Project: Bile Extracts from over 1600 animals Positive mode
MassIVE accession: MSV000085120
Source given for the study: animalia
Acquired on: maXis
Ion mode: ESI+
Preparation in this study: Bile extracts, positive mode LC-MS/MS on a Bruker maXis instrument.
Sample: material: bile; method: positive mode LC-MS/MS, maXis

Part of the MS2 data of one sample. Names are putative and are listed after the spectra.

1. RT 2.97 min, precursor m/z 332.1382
178.058 = 5%
189.048 = 9%
191.064 = 11%
197.087 = 5%
203.064 = 16%
204.067 = 29%
205.079 = 18%
216.065 = 5% (C12H10NO3+)
217.083 = 11%
219.099 = 12%
225.104 = 11% (C11H14FN2O2+)
231.057 = 23% (C12H8FN2O2+)
231.091 = 18%
232.076 = 5%
243.103 = 7% (C15H15O3+ loss of C2H4FN3)
245.052 = 6%
245.109 = 100%
246.110 = 9%
249.073 = 8%
251.125 = 5%
252.095 = 5%
253.100 = 25%
255.079 = 5%
263.098 = 8%
267.110 = 7%
268.119 = 8%
268.140 = 11%
271.117 = 12%
286.130 = 8%
288.149 = 51% (C16H19FN3O+ loss of CO2)
289.072 = 6%
289.152 = 9%
313.114 = 9%
314.129 = 15% (C17H17FN3O2+ loss of H2O)
315.128 = 5%
332.139 = 33% (C17H19FN3O3+ precursor)
2. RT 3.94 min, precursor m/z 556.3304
126.025 = 34%
143.088 = 10% (C8H15S+)
145.104 = 25% (C8H17S+)
157.102 = 12% (C12H13+)
159.119 = 16% (C9H19S+)
171.116 = 12% (C13H15+)
173.133 = 11% (C13H17+)
183.117 = 13% (C14H15+)
197.135 = 12% (C12H21S+)
208.068 = 12%
209.135 = 27% (C13H21S+)
211.149 = 36%
212.151 = 11%
220.063 = 18%
223.148 = 13% (C17H19+)
225.165 = 19%
238.070 = 20%
248.096 = 41%
250.112 = 22% (C10H20NO4S+)
251.181 = 35%
252.187 = 13%
253.196 = 92%
254.198 = 16%
255.211 = 100%
256.216 = 17%
269.191 = 13%
271.206 = 69%
272.202 = 11%
279.216 = 13%
349.287 = 12% (C26H37+)
377.282 = 50% (C27H37O+)
378.283 = 16%
395.291 = 31% (C27H39O2+)
502.295 = 74%
503.300 = 19%
520.301 = 20%
3. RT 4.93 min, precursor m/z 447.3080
107.090 = 4%
131.090 = 4%
143.088 = 6%
145.102 = 15% (C11H13+)
146.105 = 3%
147.110 = 4%
159.120 = 9%
169.101 = 5% (C13H13+)
171.121 = 9%
172.120 = 4%
183.117 = 4%
185.134 = 9% (C14H17+)
187.150 = 4%
197.132 = 5% (C15H17+)
199.148 = 6% (C15H19+)
201.171 = 4%
211.149 = 8% (C16H19+)
213.163 = 5% (C16H21+)
225.161 = 6% (C17H21+)
227.178 = 5% (C17H23+)
251.179 = 4%
253.194 = 100% (C19H25+)
254.201 = 19%
255.212 = 4%
269.179 = 3%
271.160 = 5%
271.206 = 48% (C19H27O+)
272.209 = 13%
283.239 = 11%
301.252 = 4%
381.273 = 6%
393.279 = 9% (C27H37O2+ loss of 3 H2O)
395.298 = 6%
411.282 = 12%
412.290 = 5%
429.305 = 4%
4. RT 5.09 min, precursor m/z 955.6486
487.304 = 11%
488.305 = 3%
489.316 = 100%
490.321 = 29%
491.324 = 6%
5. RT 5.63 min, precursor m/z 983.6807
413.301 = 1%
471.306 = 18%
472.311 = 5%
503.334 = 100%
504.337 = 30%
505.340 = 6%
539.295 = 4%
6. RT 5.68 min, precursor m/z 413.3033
105.073 = 4%
119.088 = 5%
121.103 = 5%
133.106 = 5%
143.089 = 7%
145.102 = 12% (C11H13+)
147.119 = 6%
157.102 = 10% (C12H13+)
159.119 = 17%
169.103 = 4% (C13H13+)
171.119 = 18%
173.134 = 7%
183.119 = 6%
185.135 = 13%
187.149 = 5% (C14H19+)
197.134 = 11% (C15H17+)
199.150 = 9%
201.166 = 8%
211.149 = 24% (C16H19+)
212.155 = 6%
213.165 = 10% (C16H21+)
225.165 = 10% (C17H21+)
227.179 = 4% (C17H23+)
239.182 = 6%
253.195 = 100% (C19H25+)
254.200 = 19%
271.206 = 42%
272.210 = 10%
287.203 = 5% (C19H27O2+)
301.216 = 5% (C20H29O2+)
313.212 = 7%
341.247 = 5%
353.248 = 5% (C24H33O2+ loss of C3H8O)
395.293 = 58% (C27H39O2+ loss of H2O)
396.296 = 16%
413.306 = 13% (C27H41O3+ precursor)
7. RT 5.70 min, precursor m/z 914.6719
201.168 = 1%
253.195 = 15% (C19H25+)
254.198 = 2%
255.211 = 3%
271.205 = 59% (C19H27O+)
272.208 = 13%
273.217 = 2%
289.214 = 5% (C19H29O2+)
290.218 = 1%
313.216 = 2%
377.281 = 3%
378.294 = 1%
395.170 = 1%
395.293 = 85% (C27H39O2+)
396.296 = 23%
397.298 = 4%
413.304 = 88% (C27H41O3+)
414.309 = 25%
415.311 = 4%
431.314 = 24% (C27H43O4+)
432.317 = 7%
433.322 = 2%
449.324 = 7%
450.322 = 2%
466.351 = 19% (C27H48NO5+)
467.355 = 5%
468.353 = 1%
471.306 = 100%
472.312 = 4%
512.340 = 1%
861.626 = 2%
862.619 = 1%
879.637 = 3%
880.645 = 2%
897.650 = 5% (C54H89O10+ loss of NH3)
898.652 = 3%
8. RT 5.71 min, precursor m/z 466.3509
107.088 = 5%
131.088 = 6%
143.088 = 5%
145.106 = 9%
147.120 = 9%
157.101 = 5% (C12H13+)
159.119 = 14%
161.134 = 7%
171.118 = 12% (C13H15+)
173.134 = 6%
185.132 = 5% (C14H17+)
187.149 = 7% (C14H19+)
197.136 = 8%
199.155 = 7%
201.164 = 10% (C15H21+)
211.149 = 34% (C16H19+)
212.156 = 6%
213.166 = 9%
225.162 = 11% (C17H21+)
239.178 = 6% (C18H23+)
253.196 = 69% (C19H25+)
254.196 = 18%
255.211 = 19% (C19H27+)
271.206 = 39%
272.208 = 8%
285.189 = 6%
287.195 = 10%
301.213 = 7%
313.218 = 7%
353.247 = 7% (C24H33O2+)
377.281 = 7% (C27H37O+ loss of H11NO4)
395.293 = 100% (C27H39O2+ loss of H9NO3)
396.295 = 26%
397.308 = 5%
413.301 = 28% (C27H41O3+ loss of 2 H2O + NH3)
414.310 = 7%
9. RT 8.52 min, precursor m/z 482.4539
121.106 = 1%
124.942 = 2%
135.122 = 1%
149.136 = 2%
151.147 = 1%
200.203 = 1%
224.240 = 7%
228.227 = 2%
229.245 = 1%
236.238 = 73% (C16H30N+)
237.240 = 8%
250.253 = 3%
252.270 = 10% (C17H34N+)
253.278 = 4%
254.244 = 14%
264.268 = 100% (C18H34N+)
265.274 = 18%
282.280 = 16% (C18H36NO+)
283.276 = 3%
291.214 = 1%
441.288 = 1%
442.287 = 2%
446.389 = 1%
446.425 = 2%
467.341 = 1%

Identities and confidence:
1 (332.1382): Likely formula C17H18FN3O3 ([M+H]+, ion C17H19FN3O3+). (p = 0.95)
2 (556.3304): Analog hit: (((3a,7a,12a)-3,7,12-trihydroxy-24-oxocholan-22-en-24-yl)amino)ethanesulfonic acid | CC(C=CC(=O)NCCS(=O)(=O)O)C1CCC2C3C(O)CC4CC(O)CCC4(C)C3CC(O)C12C | [M+H]+ | delta +42.0470 | +C3H6. Formula C29H49NO7S, [M+H]+. The link is tentative.
3 (447.3080): Composition C27H43O5+; not identified further. Likely class: Steroids and steroid derivatives.
4 (955.6486): Composition C54H92NaO12+; not identified further. Likely class: Steroids and steroid derivatives.
5 (983.6807): Composition C56H96NaO12+; not identified further. Likely class: Steroids and steroid derivatives. (p = 0.97)
6 (413.3033): Level 3: related to the [M+H-2H2O]+ ion of trihydroxycholestanoic acid, CC(CCCC(C)C1CCC2C3C(O)CC4CC(O)CCC4(C)C3CC(O)C12C)C(=O)O, with -H2 (-2.0157 Da). Ion formula C27H41O3+. The scaffold is a hypothesis. Possibly an in-source product of 7.
7 (914.6719): Likely formula C27H44O5 ([2M+NH4]+, ion C54H92NO10+). This ion alone may not settle the call. (p = 0.92)
8 (466.3509): Likely formula C27H44O5 ([M+NH4]+, ion C27H48NO5+). Likely class: Steroids and steroid derivatives. (p = 0.94).
Ranked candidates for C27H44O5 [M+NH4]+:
  CC(=CCCC(C)C1CCC2C3C(O)CC4CC(O)CCC4(C)C3CC(O)C12C)C(=O)O, p=0.09
  CC1CCC(C(C)C2CCC3C4C(O)CC5CC(O)CCC5(C)C4CC(O)C23C)OC1=O, p=0.04
  something else, p=0.87
9 (482.4539): [M+H]+ of Cer 30:1;O2, C30H59NO3 (rule-based lipid annotation).
